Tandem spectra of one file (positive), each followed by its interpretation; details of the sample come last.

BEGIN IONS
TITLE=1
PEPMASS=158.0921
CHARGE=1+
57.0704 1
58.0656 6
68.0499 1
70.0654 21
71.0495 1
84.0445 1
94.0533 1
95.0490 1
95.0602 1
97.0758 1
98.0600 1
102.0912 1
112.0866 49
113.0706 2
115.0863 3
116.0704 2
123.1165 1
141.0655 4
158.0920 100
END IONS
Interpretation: Likely formula C6H11N3O2 ([M+H]+, ion C6H12N3O2+). Likely class: Carboxylic acids and derivatives. Confidence 0.96. Retention 1.3 min.
Chance of each structure for C6H11N3O2 [M+H]+: 2-amino-5-(cyanoamino)pentanoic acid, N#CNCCCC(N)C(=O)O 0.30 | NC1=NCCCC(C(=O)O)N1 0.23 | 2-amino-2-(propyliminomethylimino)acetic acid, CCCN=CN=C(N)C(=O)O 0.04 | other 0.43
Fragment ions: 58.0656 C3H8N+ | 70.0654 C4H8N+ | 112.0866 C5H10N3+ | 115.0863 C5H11N2O+ | 116.0704 C5H10NO2+ | 141.0655 C6H9N2O2+ | 158.0920 precursor

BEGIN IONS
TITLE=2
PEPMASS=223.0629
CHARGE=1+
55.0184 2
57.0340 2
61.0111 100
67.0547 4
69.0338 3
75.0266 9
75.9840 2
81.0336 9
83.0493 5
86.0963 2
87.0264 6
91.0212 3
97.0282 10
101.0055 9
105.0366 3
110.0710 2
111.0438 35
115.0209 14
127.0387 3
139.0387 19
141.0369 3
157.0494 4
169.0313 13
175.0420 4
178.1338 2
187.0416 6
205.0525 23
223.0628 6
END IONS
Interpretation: Ion formula C8H15O5S+; adduct and structure open. Confidence 0.99. Retention 1.4 min.
Chance of each structure for C8H16O6S [M+H-H2O]+: CSCC(O)C(O)C(O)C(O)C(O)C=O (in silico) 0.20 | other 0.80
Fragment ions: 61.0111 C2H5S+ | 75.0266 C3H7S+ | 81.0336 C5H5O+ | 83.0493 C5H7O+ | 87.0264 C4H7S+ | 97.0282 C5H5O2+ | 101.0055 C4H5OS+ | 111.0438 C6H7O2+ | 115.0209 C5H7OS+ | 139.0387 C7H7O3+ | 169.0313 C8H9O2S+ | 187.0416 C8H11O3S+ | 205.0525 C8H13O4S+ | 223.0628 precursor

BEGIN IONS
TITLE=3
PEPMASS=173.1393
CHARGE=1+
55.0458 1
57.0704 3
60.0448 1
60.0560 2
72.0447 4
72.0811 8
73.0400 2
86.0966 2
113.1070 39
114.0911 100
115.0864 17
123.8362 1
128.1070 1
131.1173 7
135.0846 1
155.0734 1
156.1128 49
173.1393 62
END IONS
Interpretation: Neutral formula C7H16N4O ([M+H]+); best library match Acetylagmatine, SMILES C(N)(N)=NCCCCNC(C)=O. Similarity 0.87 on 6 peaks. Retention 1.4 min.
Fragment ions: 113.1070 C6H13N2+ | 114.0911 C6H12NO+ | 115.0864 C5H11N2O+ | 131.1173 C6H15N2O+ | 156.1128 C7H14N3O+ | 173.1393 precursor

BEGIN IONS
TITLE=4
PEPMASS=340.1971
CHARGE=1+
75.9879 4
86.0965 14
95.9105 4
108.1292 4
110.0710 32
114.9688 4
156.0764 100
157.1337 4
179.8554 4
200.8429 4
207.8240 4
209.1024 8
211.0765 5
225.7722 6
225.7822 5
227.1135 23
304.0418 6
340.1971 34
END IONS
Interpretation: Likely formula C15H25N5O4 ([M+H]+, ion C15H26N5O4+). Likely class: Polypeptides. Confidence 0.97. Retention 1.4 min.
Fragment ions: 86.0965 C5H12N+ | 110.0710 C5H8N3+ | 156.0764 C6H10N3O2+ | 209.1024 C9H13N4O2+ | 227.1135 C9H15N4O3+ | 340.1971 precursor

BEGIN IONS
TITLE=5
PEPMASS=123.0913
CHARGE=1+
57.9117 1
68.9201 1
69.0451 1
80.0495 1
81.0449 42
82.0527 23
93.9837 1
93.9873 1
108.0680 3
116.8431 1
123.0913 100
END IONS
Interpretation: Likely formula C7H10N2 ([M+H]+, ion C7H11N2+). Confidence 0.94. Retention 1.5 min.
Fragment ions: 81.0449 C4H5N2+ | 123.0913 precursor

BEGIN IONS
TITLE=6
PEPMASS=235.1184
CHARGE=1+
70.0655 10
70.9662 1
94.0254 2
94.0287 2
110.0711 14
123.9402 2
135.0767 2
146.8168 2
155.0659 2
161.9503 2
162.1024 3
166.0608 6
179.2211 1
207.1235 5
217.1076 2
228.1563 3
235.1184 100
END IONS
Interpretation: Likely formula C11H14N4O2 ([M+H]+, ion C11H15N4O2+). Likely class: Carboxylic acids and derivatives. Confidence 0.76. Retention 1.5 min.
Chance of each structure for C11H14N4O2 [M+H]+: Cyclo(his-pro), O=C1C(Cc2cnc[nH]2)N=C(O)C2CCCN12 0.32 | other 0.68
Fragment ions: 70.0655 C4H8N+ | 94.0287 C5H4NO+ | 110.0711 C5H8N3+ | 162.1024 C9H12N3+ | 166.0608 C7H8N3O2+ | 207.1235 C10H15N4O+ | 217.1076 C11H13N4O+ | 235.1184 precursor

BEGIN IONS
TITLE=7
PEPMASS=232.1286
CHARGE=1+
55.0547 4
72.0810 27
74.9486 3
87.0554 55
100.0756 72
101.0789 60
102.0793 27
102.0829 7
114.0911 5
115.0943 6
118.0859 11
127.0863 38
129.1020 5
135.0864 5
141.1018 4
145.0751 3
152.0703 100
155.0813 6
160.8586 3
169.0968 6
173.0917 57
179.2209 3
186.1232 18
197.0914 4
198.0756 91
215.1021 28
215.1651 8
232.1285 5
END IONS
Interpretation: Likely formula C9H17N3O4 ([M+H]+, ion C9H18N3O4+). Likely class: Carboxylic acids and derivatives. Confidence 0.95. Retention 1.6 min.
Chance of each structure for C9H17N3O4 [M+H]+: Asn-Val, CC(C)C(NC(=O)C(N)CC(N)=O)C(=O)O 0.34 | other 0.66
Fragment ions: 55.0547 C4H7+ | 72.0810 C4H10N+ | 87.0554 C3H7N2O+ | 100.0756 C5H10NO+ | 114.0911 C6H12NO+ | 118.0859 C5H12NO2+ | 127.0863 C6H11N2O+ | 129.1020 C6H13N2O+ | 141.1018 C7H13N2O+ | 152.0703 C8H10NO2+ | 155.0813 C7H11N2O2+ | 169.0968 C8H13N2O2+ | 173.0917 C7H13N2O3+ | 186.1232 C8H16N3O2+ | 215.1021 C9H15N2O4+ | 232.1285 precursor

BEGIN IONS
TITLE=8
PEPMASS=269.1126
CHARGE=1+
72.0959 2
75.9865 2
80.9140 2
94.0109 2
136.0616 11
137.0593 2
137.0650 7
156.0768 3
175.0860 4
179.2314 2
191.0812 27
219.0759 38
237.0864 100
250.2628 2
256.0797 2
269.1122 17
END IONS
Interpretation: Likely formula C12H16N2O5 ([M+H]+, ion C12H17N2O5+). Confidence 0.93. Retention 1.6 min.
Fragment ions: 191.0812 C10H11N2O2+ | 219.0759 C11H11N2O3+ | 237.0864 C11H13N2O4+ | 269.1122 precursor

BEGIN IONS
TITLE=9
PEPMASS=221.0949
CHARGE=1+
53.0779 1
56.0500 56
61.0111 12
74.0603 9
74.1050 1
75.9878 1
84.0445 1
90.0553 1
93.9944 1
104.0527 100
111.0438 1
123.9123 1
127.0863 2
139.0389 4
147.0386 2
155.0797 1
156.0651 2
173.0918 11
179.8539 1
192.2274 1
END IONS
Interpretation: Likely formula C8H16N2O3S ([M+H]+, ion C8H17N2O3S+). Likely class: Carboxylic acids and derivatives. Confidence 0.98. Retention 1.7 min.
Chance of each structure for C8H16N2O3S [M+H]+: H-Met-Ala-OH, CSCCC(N)C(=O)NC(C)C(=O)O 0.43 | Alanyl-methionine, CSCCC(NC(=O)C(C)N)C(=O)O 0.21 | other 0.36
Fragment ions: 56.0500 C3H6N+ | 61.0111 C2H5S+ | 74.0603 C3H8NO+ | 104.0527 C4H10NS+ | 173.0918 C7H13N2O3+

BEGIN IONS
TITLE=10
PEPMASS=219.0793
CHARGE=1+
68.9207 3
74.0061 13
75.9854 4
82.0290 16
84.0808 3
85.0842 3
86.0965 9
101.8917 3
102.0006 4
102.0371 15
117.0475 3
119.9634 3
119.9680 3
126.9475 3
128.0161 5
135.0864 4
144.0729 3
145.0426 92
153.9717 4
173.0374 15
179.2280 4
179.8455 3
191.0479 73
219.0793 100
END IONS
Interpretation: Ion formula C8H15N2O3S+; adduct and structure open. Confidence 0.91. Retention 1.7 min.
Fragment ions: 74.0061 C2H4NS+ | 75.9854 CH2NOS+ | 82.0290 C4H4NO+ | 86.0965 C5H12N+ | 102.0006 C3H4NOS+ | 102.0371 C4H8NS+ | 128.0161 C5H6NOS+ | 145.0426 C5H9N2OS+ | 173.0374 C6H9N2O2S+ | 191.0479 C6H11N2O3S+ | 219.0793 precursor

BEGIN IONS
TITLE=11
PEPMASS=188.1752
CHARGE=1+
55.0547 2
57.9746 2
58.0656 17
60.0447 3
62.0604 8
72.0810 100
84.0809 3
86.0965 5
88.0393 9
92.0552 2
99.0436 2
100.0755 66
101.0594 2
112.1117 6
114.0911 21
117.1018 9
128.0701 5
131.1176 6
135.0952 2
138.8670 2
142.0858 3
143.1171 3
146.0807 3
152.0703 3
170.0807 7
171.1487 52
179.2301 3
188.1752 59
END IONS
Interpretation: Best structure, with high confidence: N8-Acetylspermidine, CC(=O)NCCCCNCCCN (C9H21N3O, [M+H]+). Likely class: Carboximidic acids and derivatives. Confidence 0.92. Retention 1.7 min.
Chance of each structure for C9H21N3O [M+H]+: N8-Acetylspermidine, CC(=O)NCCCCNCCCN 0.92 | other 0.08
Fragment ions: 58.0656 C3H8N+ | 62.0604 C2H8NO+ | 72.0810 C4H10N+ | 86.0965 C5H12N+ | 100.0755 C5H10NO+ | 112.1117 C7H14N+ | 114.0911 C6H12NO+ | 117.1018 C5H13N2O+ | 131.1176 C6H15N2O+ | 171.1487 C9H19N2O+ | 188.1752 precursor

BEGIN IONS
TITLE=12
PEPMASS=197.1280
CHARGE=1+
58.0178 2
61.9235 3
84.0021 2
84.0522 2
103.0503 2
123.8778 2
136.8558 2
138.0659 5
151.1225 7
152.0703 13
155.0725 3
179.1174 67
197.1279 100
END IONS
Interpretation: Likely formula C10H16N2O2 ([M+H]+, ion C10H17N2O2+). Confidence 0.95. Retention 1.7 min.
Fragment ions: 151.1225 C9H15N2+ | 152.0703 C8H10NO2+ | 179.1174 C10H15N2O+ | 197.1279 precursor

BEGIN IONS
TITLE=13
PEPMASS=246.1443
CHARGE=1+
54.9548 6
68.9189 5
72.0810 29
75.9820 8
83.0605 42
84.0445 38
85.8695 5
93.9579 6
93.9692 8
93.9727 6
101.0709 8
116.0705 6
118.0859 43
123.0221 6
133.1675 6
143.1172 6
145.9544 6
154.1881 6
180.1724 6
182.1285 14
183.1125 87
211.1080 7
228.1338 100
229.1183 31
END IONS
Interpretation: Likely formula C10H19N3O4 ([M+H]+, ion C10H20N3O4+). Likely class: Carboxylic acids and derivatives. Confidence 0.97. Retention 1.8 min.
Chance of each structure for C10H19N3O4 [M+H]+: Glutaminyl-Valine, CC(C)C(NC(=O)C(N)CCC(N)=O)C(=O)O 0.45 | other 0.55
Fragment ions: 72.0810 C4H10N+ | 83.0605 C4H7N2+ | 84.0445 C4H6NO+ | 101.0709 C4H9N2O+ | 116.0705 C5H10NO2+ | 118.0859 C5H12NO2+ | 143.1172 C7H15N2O+ | 182.1285 C9H16N3O+ | 183.1125 C9H15N2O2+ | 211.1080 C10H15N2O3+ | 228.1338 C10H18N3O3+ | 229.1183 C10H17N2O4+

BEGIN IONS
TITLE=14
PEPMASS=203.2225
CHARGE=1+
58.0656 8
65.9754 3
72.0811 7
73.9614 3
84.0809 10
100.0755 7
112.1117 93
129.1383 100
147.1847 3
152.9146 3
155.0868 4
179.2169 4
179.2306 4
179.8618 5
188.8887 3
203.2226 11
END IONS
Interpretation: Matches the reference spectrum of Spermine. Formula C10H26N4, ion [M+H]+, structure NCCCNCCCCNCCCN. Belongs to Organic nitrogen compounds > Organonitrogen compounds. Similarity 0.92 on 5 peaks. Retention 1.8 min.
Fragment ions: 58.0656 C3H8N+ | 72.0811 C4H10N+ | 84.0809 C5H10N+ | 129.1383 C7H17N2+ | 203.2226 precursor

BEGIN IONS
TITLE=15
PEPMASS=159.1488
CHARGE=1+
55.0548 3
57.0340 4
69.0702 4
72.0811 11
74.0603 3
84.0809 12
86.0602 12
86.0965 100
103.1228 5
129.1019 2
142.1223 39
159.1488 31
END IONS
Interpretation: Putatively C3:0 Cadaverine (C8H18N2O, [M+H]+): CCC(=O)NCCCCCN. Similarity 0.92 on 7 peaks. Retention 1.8 min.
Fragment ions: 57.0340 C3H5O+ | 69.0702 C5H9+ | 74.0603 C3H8NO+ | 86.0602 C4H8NO+ | 86.0965 C5H12N+ | 103.1228 C5H15N2+ | 142.1223 C8H16NO+ | 159.1488 precursor

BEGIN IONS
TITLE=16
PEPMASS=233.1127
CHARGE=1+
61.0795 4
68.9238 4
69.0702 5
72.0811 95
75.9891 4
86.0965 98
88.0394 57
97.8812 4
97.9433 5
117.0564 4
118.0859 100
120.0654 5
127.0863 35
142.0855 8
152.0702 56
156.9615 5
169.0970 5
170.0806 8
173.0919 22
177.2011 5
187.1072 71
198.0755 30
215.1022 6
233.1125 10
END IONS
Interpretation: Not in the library, but it fragments like aspartylleucine (CC(C)CC(NC(=O)C(N)CC(=O)O)C(=O)O) offset by -14.0157 = -CH2. (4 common, 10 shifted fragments) Ion C9H17N2O5+, neutral C9H16N2O5. The scaffold is a hypothesis. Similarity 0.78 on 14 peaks. Retention 1.8 min.
Fragment ions: 69.0702 C5H9+ | 72.0811 C4H10N+ | 86.0965 C5H12N+ | 88.0394 C3H6NO2+ | 118.0859 C5H12NO2+ | 127.0863 C6H11N2O+ | 142.0855 C7H12NO2+ | 152.0702 C8H10NO2+ | 169.0970 C8H13N2O2+ | 170.0806 C8H12NO3+ | 173.0919 C7H13N2O3+ | 187.1072 C8H15N2O3+ | 198.0755 C9H12NO4+ | 215.1022 C9H15N2O4+ | 233.1125 precursor

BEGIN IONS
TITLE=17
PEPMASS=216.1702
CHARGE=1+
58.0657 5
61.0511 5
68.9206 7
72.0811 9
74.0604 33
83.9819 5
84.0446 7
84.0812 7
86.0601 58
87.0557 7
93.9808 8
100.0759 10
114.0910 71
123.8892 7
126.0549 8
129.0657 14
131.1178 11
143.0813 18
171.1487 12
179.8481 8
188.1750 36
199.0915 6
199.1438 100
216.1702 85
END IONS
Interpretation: Ion formula C10H22N3O2+; adduct and structure open. Confidence 0.99. Retention 1.8 min.
Chance of each structure for C10H21N3O2 [M+H]+: N-(4-acetamidobutyl)-4-aminobutanamide, CC(=O)NCCCCNC(=O)CCCN 0.29 | CC(=O)NCCCCNCCCNC=O (in silico) 0.12 | other 0.59
Fragment ions: 58.0657 C3H8N+ | 72.0811 C4H10N+ | 74.0604 C3H8NO+ | 84.0446 C4H6NO+ | 84.0812 C5H10N+ | 86.0601 C4H8NO+ | 87.0557 C3H7N2O+ | 100.0759 C5H10NO+ | 114.0910 C6H12NO+ | 129.0657 C5H9N2O2+ | 131.1178 C6H15N2O+ | 143.0813 C6H11N2O2+ | 171.1487 C9H19N2O+ | 188.1750 C9H22N3O+ | 199.1438 C10H19N2O2+ | 216.1702 precursor

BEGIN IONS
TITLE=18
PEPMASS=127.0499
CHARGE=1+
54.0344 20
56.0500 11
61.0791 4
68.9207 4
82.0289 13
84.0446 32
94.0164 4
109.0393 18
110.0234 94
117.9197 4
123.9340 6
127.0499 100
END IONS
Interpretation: Thymine, C5H6N2O2, [M+H]+, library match (level 2). SMILES Cc1cnc(O)nc1O. (Organoheterocyclic compounds / Diazines). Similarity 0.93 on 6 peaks. Retention 1.8 min.
Fragment ions: 54.0344 C3H4N+ | 56.0500 C3H6N+ | 82.0289 C4H4NO+ | 84.0446 C4H6NO+ | 109.0393 C5H5N2O+ | 110.0234 C5H4NO2+ | 127.0499 precursor

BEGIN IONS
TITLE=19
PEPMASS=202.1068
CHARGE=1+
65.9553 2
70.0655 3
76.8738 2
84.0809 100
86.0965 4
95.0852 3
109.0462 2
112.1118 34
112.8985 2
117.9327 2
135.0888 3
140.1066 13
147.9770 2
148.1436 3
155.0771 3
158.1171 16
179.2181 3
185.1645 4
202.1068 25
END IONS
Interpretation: Ion formula C9H16NO4+; adduct and structure open. Confidence 0.99. Retention 1.9 min.
Fragment ions: 84.0809 C5H10N+ | 86.0965 C5H12N+ | 112.1118 C7H14N+ | 140.1066 C8H14NO+ | 158.1171 C8H16NO2+ | 202.1068 precursor

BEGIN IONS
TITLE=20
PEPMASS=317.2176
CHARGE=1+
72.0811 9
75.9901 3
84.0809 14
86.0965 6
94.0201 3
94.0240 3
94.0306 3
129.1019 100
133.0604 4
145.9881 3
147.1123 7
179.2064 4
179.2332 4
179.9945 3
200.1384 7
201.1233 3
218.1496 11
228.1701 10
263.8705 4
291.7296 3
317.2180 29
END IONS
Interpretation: Likely formula C14H28N4O4 ([M+H]+, ion C14H29N4O4+). Likely class: Polypeptides. Confidence 0.98. Retention 1.9 min.
Chance of each structure for C14H28N4O4 [M+H]+: Val-Lys-Ala, CC(NC(=O)C(CCCCN)NC(=O)C(N)C(C)C)C(=O)O 0.48 | other 0.52
Fragment ions: 72.0811 C4H10N+ | 84.0809 C5H10N+ | 86.0965 C5H12N+ | 129.1019 C6H13N2O+ | 147.1123 C6H15N2O2+ | 200.1384 C9H18N3O2+ | 218.1496 C9H20N3O3+ | 228.1701 C11H22N3O2+ | 317.2180 precursor

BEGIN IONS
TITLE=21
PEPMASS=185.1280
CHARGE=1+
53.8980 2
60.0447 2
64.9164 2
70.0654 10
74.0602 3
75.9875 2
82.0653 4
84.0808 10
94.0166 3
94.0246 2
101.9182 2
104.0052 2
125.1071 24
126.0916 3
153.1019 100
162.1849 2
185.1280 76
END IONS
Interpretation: Ion formula C9H17N2O2+; adduct and structure open. Confidence 1.00. Retention 1.9 min.
Fragment ions: 70.0654 C4H8N+ | 82.0653 C5H8N+ | 84.0808 C5H10N+ | 125.1071 C7H13N2+ | 153.1019 C8H13N2O+ | 185.1280 precursor

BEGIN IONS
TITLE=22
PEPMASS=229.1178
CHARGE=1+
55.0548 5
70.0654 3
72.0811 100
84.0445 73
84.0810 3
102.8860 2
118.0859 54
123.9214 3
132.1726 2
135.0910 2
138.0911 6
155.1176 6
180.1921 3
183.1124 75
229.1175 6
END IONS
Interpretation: Ion formula C10H17N2O4+; adduct and structure open. Likely class: Carboxylic acids and derivatives. Possibly formed in the source. Confidence 1.00. Retention 1.9 min.
Fragment ions: 55.0548 C4H7+ | 72.0811 C4H10N+ | 84.0445 C4H6NO+ | 118.0859 C5H12NO2+ | 138.0911 C8H12NO+ | 155.1176 C8H15N2O+ | 183.1124 C9H15N2O2+ | 229.1175 precursor

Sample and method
This injection: method: positive ionization, MS/MS, C18 HPLC-HRMS; run type: pooled QC
Title: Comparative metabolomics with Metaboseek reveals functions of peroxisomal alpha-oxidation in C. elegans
